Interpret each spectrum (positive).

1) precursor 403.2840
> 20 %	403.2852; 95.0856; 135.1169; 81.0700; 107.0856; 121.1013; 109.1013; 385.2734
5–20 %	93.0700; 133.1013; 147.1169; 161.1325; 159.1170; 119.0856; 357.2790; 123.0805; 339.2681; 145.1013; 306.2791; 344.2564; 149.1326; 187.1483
Ion formula C25H39O4+; adduct and structure open. RT = 378 s.
Assigned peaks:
  81.0700 C6H9+
  93.0700 C7H9+
  95.0856 C7H11+
  107.0856 C8H11+
  109.1013 C8H13+
  119.0856 C9H11+
  123.0805 C8H11O+
  133.1013 C10H13+
  135.1169 C10H15+
  145.1013 C11H13+
  147.1169 C11H15+
  149.1326 C11H17+
  159.1170 C12H15+
  161.1325 C12H17+
  187.1483 C14H19+
  339.2681 C24H35O+ (loss of CH2O2 + H2O)
  357.2790 C24H37O2+ (loss of CH2O2)
  385.2734 C25H37O3+ (loss of H2O)
  403.2852 precursor

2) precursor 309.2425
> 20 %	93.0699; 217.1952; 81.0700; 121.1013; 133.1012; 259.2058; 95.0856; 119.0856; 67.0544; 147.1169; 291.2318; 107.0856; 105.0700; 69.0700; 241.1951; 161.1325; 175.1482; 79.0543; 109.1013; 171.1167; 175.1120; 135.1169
Ion formula C19H33O3+; adduct and structure open. RT = 366 s.
Assigned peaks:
  67.0544 C5H7+
  69.0700 C5H9+
  79.0543 C6H7+
  81.0700 C6H9+
  93.0699 C7H9+
  95.0856 C7H11+
  105.0700 C8H9+
  107.0856 C8H11+
  109.1013 C8H13+
  119.0856 C9H11+ (loss of C10H22O3)
  133.1012 C10H13+ (loss of C9H20O3)
  135.1169 C10H15+ (loss of C9H18O3)
  147.1169 C11H15+ (loss of C8H18O3)
  161.1325 C12H17+ (loss of C7H16O3)
  175.1482 C13H19+ (loss of C6H14O3)
  217.1952 C16H25+ (loss of C3H8O3)
  241.1951 C18H25+ (loss of CH8O3)
  259.2058 C18H27O+ (loss of CH6O2)
  291.2318 C19H31O2+ (loss of H2O)

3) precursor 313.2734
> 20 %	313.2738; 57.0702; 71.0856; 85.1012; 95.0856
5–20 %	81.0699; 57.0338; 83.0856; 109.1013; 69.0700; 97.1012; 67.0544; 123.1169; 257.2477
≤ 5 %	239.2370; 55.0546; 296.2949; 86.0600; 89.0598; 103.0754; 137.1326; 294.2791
Ion formula C19H37O3+; adduct and structure open. Likely class: Glycerolipids. May be an in-source fragment. RT = 378 s.
Assigned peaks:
  55.0546 C4H7+
  57.0338 C3H5O+
  57.0702 C4H9+
  67.0544 C5H7+
  69.0700 C5H9+
  71.0856 C5H11+
  81.0699 C6H9+
  83.0856 C6H11+
  85.1012 C6H13+
  95.0856 C7H11+
  97.1012 C7H13+
  103.0754 C5H11O2+
  109.1013 C8H13+
  123.1169 C9H15+ (loss of C10H22O3)
  137.1326 C10H17+ (loss of C9H20O3)
  239.2370 C16H31O+ (loss of C3H6O2)
  257.2477 C16H33O2+ (loss of C3H4O)
  313.2738 precursor

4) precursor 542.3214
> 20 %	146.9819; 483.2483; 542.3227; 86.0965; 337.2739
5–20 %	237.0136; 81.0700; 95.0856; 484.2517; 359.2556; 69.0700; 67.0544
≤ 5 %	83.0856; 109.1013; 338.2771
Likely formula C26H50NO7P ([M+Na]+, ion C26H50NNaO7P+). RT = 368 s.
Assigned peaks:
  67.0544 C5H7+
  69.0700 C5H9+
  81.0700 C6H9+
  83.0856 C6H11+
  86.0965 C5H12N+
  95.0856 C7H11+
  109.1013 C8H13+
  146.9819 C2H5NaO4P+
  237.0136 C5H11NaO7P+
  337.2739 C21H37O3+
  359.2556 C21H36NaO3+ (loss of C5H14NO4P)
  483.2483 C23H41NaO7P+ (loss of C3H9N)
  542.3227 precursor

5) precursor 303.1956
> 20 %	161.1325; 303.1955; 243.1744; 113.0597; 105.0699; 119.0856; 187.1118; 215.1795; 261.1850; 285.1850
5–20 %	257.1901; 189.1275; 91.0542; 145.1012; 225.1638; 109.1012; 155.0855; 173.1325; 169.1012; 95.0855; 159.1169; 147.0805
Ion formula C19H27O3+; adduct and structure open. RT = 364 s.
Assigned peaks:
  91.0542 C7H7+
  95.0855 C7H11+
  105.0699 C8H9+ (loss of C11H18O3)
  109.1012 C8H13+ (loss of C11H14O3)
  113.0597 C6H9O2+ (loss of C13H18O)
  119.0856 C9H11+ (loss of C10H16O3)
  145.1012 C11H13+ (loss of C8H14O3)
  147.0805 C10H11O+ (loss of C9H16O2)
  155.0855 C12H11+ (loss of C7H16O3)
  159.1169 C12H15+ (loss of C7H12O3)
  161.1325 C12H17+ (loss of C7H10O3)
  169.1012 C13H13+ (loss of C6H14O3)
  173.1325 C13H17+ (loss of C6H10O3)
  187.1118 C13H15O+ (loss of C6H12O2)
  189.1275 C13H17O+ (loss of C6H10O2)
  215.1795 C16H23+ (loss of C3H4O3)
  225.1638 C17H21+ (loss of C2H6O3)
  243.1744 C17H23O+ (loss of C2H4O2)
  257.1901 C18H25O+ (loss of CH2O2)
  261.1850 C17H25O2+ (loss of C2H2O)
  285.1850 C19H25O2+ (loss of H2O)
  303.1955 precursor

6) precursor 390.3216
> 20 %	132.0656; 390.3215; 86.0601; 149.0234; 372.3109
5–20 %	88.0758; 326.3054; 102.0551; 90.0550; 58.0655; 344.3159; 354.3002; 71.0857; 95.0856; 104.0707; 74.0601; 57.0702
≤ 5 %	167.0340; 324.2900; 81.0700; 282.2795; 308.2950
Likely formula C21H43NO5 ([M+H]+, ion C21H44NO5+). RT = 362 s.
Assigned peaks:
  57.0702 C4H9+
  58.0655 C3H8N+
  71.0857 C5H11+
  74.0601 C3H8NO+
  81.0700 C6H9+
  86.0601 C4H8NO+
  88.0758 C4H10NO+
  90.0550 C3H8NO2+
  95.0856 C7H11+
  102.0551 C4H8NO2+
  104.0707 C4H10NO2+
  132.0656 C5H10NO3+
  282.2795 C18H36NO+ (loss of C3H8O4)
  308.2950 C20H38NO+ (loss of CH6O4)
  324.2900 C20H38NO2+ (loss of CH6O3)
  326.3054 C20H40NO2+ (loss of CH2O2 + H2O)
  344.3159 C20H42NO3+ (loss of CH2O2)
  354.3002 C21H40NO3+ (loss of 2 H2O)
  372.3109 C21H42NO4+ (loss of H2O)
  390.3215 precursor
Structure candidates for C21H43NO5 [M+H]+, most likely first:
  CCCCCCCCCCCCCCC(O)C(O)C(CO)NC(C)C(=O)O (in silico): 0.18
  not listed: 0.82

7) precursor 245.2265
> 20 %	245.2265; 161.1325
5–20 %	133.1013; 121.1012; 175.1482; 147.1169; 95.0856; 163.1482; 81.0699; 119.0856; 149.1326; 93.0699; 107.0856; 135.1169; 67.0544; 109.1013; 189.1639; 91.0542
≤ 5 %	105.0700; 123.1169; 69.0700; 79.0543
Ion formula C18H29+; adduct and structure open. RT = 363 s.
Assigned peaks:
  67.0544 C5H7+ (loss of C13H22)
  69.0700 C5H9+ (loss of C13H20)
  79.0543 C6H7+ (loss of C12H22)
  81.0699 C6H9+ (loss of C12H20)
  91.0542 C7H7+ (loss of C11H22)
  93.0699 C7H9+ (loss of C11H20)
  95.0856 C7H11+ (loss of C11H18)
  105.0700 C8H9+ (loss of C10H20)
  107.0856 C8H11+ (loss of C10H18)
  109.1013 C8H13+ (loss of C10H16)
  119.0856 C9H11+ (loss of C9H18)
  123.1169 C9H15+ (loss of C9H14)
  133.1013 C10H13+ (loss of C8H16)
  135.1169 C10H15+ (loss of C8H14)
  147.1169 C11H15+ (loss of C7H14)
  149.1326 C11H17+ (loss of C7H12)
  161.1325 C12H17+ (loss of C6H12)
  163.1482 C12H19+ (loss of C6H10)
  175.1482 C13H19+ (loss of C5H10)
  189.1639 C14H21+ (loss of C4H8)
  245.2265 precursor

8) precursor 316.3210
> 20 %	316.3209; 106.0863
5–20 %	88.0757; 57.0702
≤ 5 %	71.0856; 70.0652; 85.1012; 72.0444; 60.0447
Ion formula C19H42NO2+; adduct and structure open. RT = 366 s.
Assigned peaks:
  57.0702 C4H9+
  71.0856 C5H11+
  85.1012 C6H13+
  316.3209 precursor

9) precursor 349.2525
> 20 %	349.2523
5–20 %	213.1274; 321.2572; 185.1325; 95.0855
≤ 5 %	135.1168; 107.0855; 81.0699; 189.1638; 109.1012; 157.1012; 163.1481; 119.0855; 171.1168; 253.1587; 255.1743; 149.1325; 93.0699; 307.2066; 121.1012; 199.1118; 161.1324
Ion formula C25H33O+; adduct and structure open. RT = 374 s.
Assigned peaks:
  81.0699 C6H9+
  93.0699 C7H9+
  95.0855 C7H11+
  107.0855 C8H11+
  109.1012 C8H13+
  119.0855 C9H11+
  135.1168 C10H15+
  149.1325 C11H17+
  157.1012 C12H13+ (loss of C13H20O)
  161.1324 C12H17+ (loss of C13H16O)
  163.1481 C12H19+ (loss of C13H14O)
  171.1168 C13H15+ (loss of C12H18O)
  185.1325 C14H17+ (loss of C11H16O)
  189.1638 C14H21+ (loss of C11H12O)
  199.1118 C14H15O+ (loss of C11H18)
  213.1274 C15H17O+ (loss of C10H16)
  253.1587 C18H21O+ (loss of C7H12)
  255.1743 C18H23O+ (loss of C7H10)
  307.2066 C22H27O+ (loss of C3H6)
  321.2572 C24H33+ (loss of CO)
  349.2523 precursor

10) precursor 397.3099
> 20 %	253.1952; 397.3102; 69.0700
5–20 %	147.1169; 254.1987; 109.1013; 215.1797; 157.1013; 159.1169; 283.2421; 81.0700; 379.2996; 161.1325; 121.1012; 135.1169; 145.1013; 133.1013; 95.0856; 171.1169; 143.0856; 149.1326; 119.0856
Ion formula C27H41O2+; adduct and structure open. RT = 367 s.
Assigned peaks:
  69.0700 C5H9+
  81.0700 C6H9+
  95.0856 C7H11+
  109.1013 C8H13+
  119.0856 C9H11+
  133.1013 C10H13+
  135.1169 C10H15+
  143.0856 C11H11+
  145.1013 C11H13+
  147.1169 C11H15+
  149.1326 C11H17+
  157.1013 C12H13+
  159.1169 C12H15+
  161.1325 C12H17+
  171.1169 C13H15+
  215.1797 C16H23+ (loss of C11H18O2)
  253.1952 C19H25+ (loss of C8H16O2)
  283.2421 C21H31+ (loss of C6H10O2)
  379.2996 C27H39O+ (loss of H2O)
  397.3102 precursor

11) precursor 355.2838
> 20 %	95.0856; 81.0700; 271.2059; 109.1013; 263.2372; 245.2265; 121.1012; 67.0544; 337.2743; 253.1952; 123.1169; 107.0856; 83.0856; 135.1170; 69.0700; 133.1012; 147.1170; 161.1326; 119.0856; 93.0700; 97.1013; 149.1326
Tentative: MG 18:2 (C21H38O4, [M+H]+). RT = 377 s.
Assigned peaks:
  81.0700 C6H9+
  83.0856 C6H11+
  93.0700 C7H9+
  95.0856 C7H11+
  97.1013 C7H13+
  107.0856 C8H11+
  109.1013 C8H13+
  119.0856 C9H11+
  123.1169 C9H15+
  133.1012 C10H13+
  135.1170 C10H15+
  147.1170 C11H15+
  149.1326 C11H17+
  161.1326 C12H17+ (loss of C9H22O4)
  245.2265 C18H29+ (loss of C3H10O4)
  263.2372 C18H31O+ (loss of C3H8O3)
  337.2743 C21H37O3+ (loss of H2O)

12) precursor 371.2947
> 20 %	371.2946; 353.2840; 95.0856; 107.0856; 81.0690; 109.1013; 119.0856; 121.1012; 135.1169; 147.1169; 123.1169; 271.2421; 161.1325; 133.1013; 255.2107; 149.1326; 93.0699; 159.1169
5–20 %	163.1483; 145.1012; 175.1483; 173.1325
Ion formula C25H39O2+; adduct and structure open. RT = 377 s.
Assigned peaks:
  81.0690 C6H9+
  93.0699 C7H9+
  95.0856 C7H11+
  107.0856 C8H11+
  109.1013 C8H13+
  119.0856 C9H11+
  123.1169 C9H15+
  133.1013 C10H13+
  135.1169 C10H15+
  145.1012 C11H13+
  147.1169 C11H15+
  149.1326 C11H17+
  159.1169 C12H15+
  161.1325 C12H17+
  163.1483 C12H19+
  173.1325 C13H17+ (loss of C12H22O2)
  175.1483 C13H19+ (loss of C12H20O2)
  255.2107 C19H27+ (loss of C6H12O2)
  271.2421 C20H31+ (loss of C5H8O2)
  353.2840 C25H37O+ (loss of H2O)
  371.2946 precursor

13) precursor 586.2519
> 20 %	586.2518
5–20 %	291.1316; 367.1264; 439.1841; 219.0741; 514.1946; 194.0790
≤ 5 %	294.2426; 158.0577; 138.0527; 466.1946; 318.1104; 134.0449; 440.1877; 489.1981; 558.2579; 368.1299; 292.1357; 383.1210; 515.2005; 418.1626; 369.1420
Likely formula C31H37N3O7 ([M+Na]+, ion C31H37N3NaO7+). Likely class: Peptidomimetics. RT = 374 s.
Assigned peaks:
  134.0449 C4H8NO4+
  138.0527 C5H9NNaO2+
  158.0577 C8H9NNaO+
  194.0790 C8H13NNaO3+
  219.0741 C9H12N2NaO3+
  291.1316 C13H20N2NaO4+
  318.1104 C18H17NNaO3+
  367.1264 C18H20N2NaO5+
  369.1420 C18H22N2NaO5+
  383.1210 C18H20N2NaO6+
  439.1841 C22H28N2NaO6+ (loss of C9H9NO)
  466.1946 C23H29N3NaO6+ (loss of C8H8O)
  514.1946 C27H29N3NaO6+ (loss of C4H8O)
  558.2579 C30H37N3NaO6+ (loss of CO)
  586.2518 precursor
Structure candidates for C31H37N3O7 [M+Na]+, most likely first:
  CC1NC(=O)C(C(C)C)OC(=O)C(Cc2ccccc2)NC(=O)C(Cc2ccccc2)OC(=O)C2CCCN2C1=O (in silico): 0.14
  not listed: 0.86

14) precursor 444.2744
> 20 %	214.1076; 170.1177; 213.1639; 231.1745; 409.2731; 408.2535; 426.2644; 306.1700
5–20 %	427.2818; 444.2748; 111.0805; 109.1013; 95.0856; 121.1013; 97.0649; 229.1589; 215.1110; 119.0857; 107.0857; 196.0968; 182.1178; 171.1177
Ion formula C26H38NO5+; adduct and structure open. RT = 371 s.
Assigned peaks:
  95.0856 C7H11+
  97.0649 C6H9O+
  107.0857 C8H11+
  109.1013 C8H13+
  111.0805 C7H11O+
  119.0857 C9H11+
  170.1177 C9H16NO2+
  171.1177 C13H15+
  182.1178 C10H16NO2+
  196.0968 C10H14NO3+
  213.1639 C16H21+
  214.1076 C10H16NO4+
  229.1589 C16H21O+
  231.1745 C16H23O+
  306.1700 C17H24NO4+ (loss of C9H14O)
  408.2535 C26H34NO3+ (loss of 2 H2O)
  426.2644 C26H36NO4+ (loss of H2O)
  444.2748 precursor

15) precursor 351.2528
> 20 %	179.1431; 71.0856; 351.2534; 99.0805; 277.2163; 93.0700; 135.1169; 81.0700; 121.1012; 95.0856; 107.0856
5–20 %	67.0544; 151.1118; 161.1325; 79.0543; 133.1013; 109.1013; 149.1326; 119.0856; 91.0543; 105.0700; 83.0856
Ion formula C21H35O4+; adduct and structure open. RT = 370 s.
Assigned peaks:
  67.0544 C5H7+
  71.0856 C5H11+
  79.0543 C6H7+
  81.0700 C6H9+
  83.0856 C6H11+
  91.0543 C7H7+
  93.0700 C7H9+
  95.0856 C7H11+
  99.0805 C6H11O+
  105.0700 C8H9+
  107.0856 C8H11+
  109.1013 C8H13+
  119.0856 C9H11+
  133.1013 C10H13+
  135.1169 C10H15+
  149.1326 C11H17+
  151.1118 C10H15O+
  161.1325 C12H17+ (loss of C9H18O4)
  179.1431 C12H19O+ (loss of C9H16O3)
  277.2163 C18H29O2+ (loss of C3H6O2)
  351.2534 precursor

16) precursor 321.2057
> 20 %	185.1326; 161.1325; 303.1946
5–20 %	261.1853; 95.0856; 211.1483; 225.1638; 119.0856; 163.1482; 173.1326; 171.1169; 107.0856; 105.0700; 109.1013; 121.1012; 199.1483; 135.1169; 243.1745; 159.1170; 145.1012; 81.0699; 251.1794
Ion formula C19H29O4+; adduct and structure open. RT = 375 s.
Assigned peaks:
  81.0699 C6H9+
  95.0856 C7H11+
  105.0700 C8H9+
  107.0856 C8H11+
  109.1013 C8H13+
  119.0856 C9H11+
  135.1169 C10H15+ (loss of C9H14O4)
  145.1012 C11H13+ (loss of C8H16O4)
  159.1170 C12H15+ (loss of C7H14O4)
  161.1325 C12H17+ (loss of C7H12O4)
  163.1482 C12H19+ (loss of C7H10O4)
  171.1169 C13H15+ (loss of C6H14O4)
  173.1326 C13H17+ (loss of C6H12O4)
  185.1326 C14H17+ (loss of C5H12O4)
  199.1483 C15H19+ (loss of C4H10O4)
  211.1483 C16H19+ (loss of C3H10O4)
  225.1638 C17H21+ (loss of C2H8O4)
  243.1745 C17H23O+ (loss of C2H6O3)
  261.1853 C17H25O2+ (loss of C2H4O2)
  303.1946 C19H27O3+ (loss of H2O)

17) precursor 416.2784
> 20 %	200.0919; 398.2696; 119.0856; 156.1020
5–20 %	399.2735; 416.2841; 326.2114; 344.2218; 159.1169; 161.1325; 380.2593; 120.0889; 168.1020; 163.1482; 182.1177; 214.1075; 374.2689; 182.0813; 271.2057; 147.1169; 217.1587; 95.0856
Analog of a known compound (CCC(C)c1c(O)c(C(=O)C2C3C(C)CC(C)CC3C=CC2C2(C)OC2C)c(O)n1C); mass difference -14.0157, -CH2. 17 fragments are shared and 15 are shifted. Formula C25H37NO4, [M+H]+. Probably one CH2 fewer (demethylated form or lower homolog); the site is not known. The formula is firmer than the structure. RT = 377 s.
Assigned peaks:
  95.0856 C7H11+
  119.0856 C9H11+
  147.1169 C11H15+
  156.1020 C8H14NO2+
  159.1169 C12H15+
  161.1325 C12H17+
  163.1482 C12H19+
  168.1020 C9H14NO2+
  182.0813 C9H12NO3+
  182.1177 C10H16NO2+
  200.0919 C9H14NO4+
  214.1075 C10H16NO4+
  217.1587 C15H21O+ (loss of C10H17NO3)
  326.2114 C21H28NO2+ (loss of C4H10O2)
  344.2218 C21H30NO3+ (loss of C4H8O)
  374.2689 C23H36NO3+ (loss of C2H2O)
  380.2593 C25H34NO2+ (loss of 2 H2O)
  398.2696 C25H36NO3+ (loss of H2O)
  416.2841 precursor

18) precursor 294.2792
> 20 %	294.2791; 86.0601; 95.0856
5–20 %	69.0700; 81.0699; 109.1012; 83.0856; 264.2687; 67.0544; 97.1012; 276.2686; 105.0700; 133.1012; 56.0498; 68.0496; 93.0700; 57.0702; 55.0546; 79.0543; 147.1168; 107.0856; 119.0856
Ion formula C19H36NO+; adduct and structure open. RT = 365 s.
Assigned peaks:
  55.0546 C4H7+
  56.0498 C3H6N+
  57.0702 C4H9+
  67.0544 C5H7+
  68.0496 C4H6N+
  69.0700 C5H9+
  79.0543 C6H7+
  81.0699 C6H9+
  83.0856 C6H11+
  86.0601 C4H8NO+
  93.0700 C7H9+
  95.0856 C7H11+ (loss of C12H25NO)
  97.1012 C7H13+ (loss of C12H23NO)
  105.0700 C8H9+ (loss of C11H27NO)
  107.0856 C8H11+ (loss of C11H25NO)
  109.1012 C8H13+ (loss of C11H23NO)
  119.0856 C9H11+ (loss of C10H25NO)
  133.1012 C10H13+ (loss of C9H23NO)
  147.1168 C11H15+ (loss of C8H21NO)
  264.2687 C18H34N+ (loss of CH2O)
  276.2686 C19H34N+ (loss of H2O)
  294.2791 precursor

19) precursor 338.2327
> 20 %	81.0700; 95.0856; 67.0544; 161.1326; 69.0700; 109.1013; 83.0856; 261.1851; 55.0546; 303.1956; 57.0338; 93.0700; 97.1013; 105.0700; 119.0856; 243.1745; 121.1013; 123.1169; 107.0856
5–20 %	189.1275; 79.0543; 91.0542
Likely formula C19H28O4 ([M+NH4]+, ion C19H32NO4+). RT = 365 s.
Assigned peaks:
  55.0546 C4H7+
  57.0338 C3H5O+
  67.0544 C5H7+
  69.0700 C5H9+
  79.0543 C6H7+
  81.0700 C6H9+
  83.0856 C6H11+
  91.0542 C7H7+
  93.0700 C7H9+
  95.0856 C7H11+
  97.1013 C7H13+
  105.0700 C8H9+
  107.0856 C8H11+
  109.1013 C8H13+
  119.0856 C9H11+
  123.1169 C9H15+
  161.1326 C12H17+ (loss of C7H15NO4)
  189.1275 C13H17O+ (loss of C6H15NO3)
  243.1745 C17H23O+ (loss of C2H9NO3)
  261.1851 C17H25O2+ (loss of C2H7NO2)
  303.1956 C19H27O3+ (loss of H2O + NH3)

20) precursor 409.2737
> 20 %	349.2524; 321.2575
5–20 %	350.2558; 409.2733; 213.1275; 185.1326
Ion formula C27H37O3+; adduct and structure open. RT = 373 s.
Assigned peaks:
  185.1326 C14H17+
  213.1275 C15H17O+ (loss of C12H20O2)
  321.2575 C24H33+ (loss of C3H4O3)
  349.2524 C25H33O+ (loss of C2H4O2)
  409.2733 precursor

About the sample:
Source: Alternaria
Instrument: Q Exactive
Extract: ethyl acetate
Material: fungal culture extract
Method: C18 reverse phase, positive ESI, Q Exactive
Time: 3 weeks
Title: Chemical and Genetic Fungal Diversity
Tags: LCMS, ALTERNARIA
Accession: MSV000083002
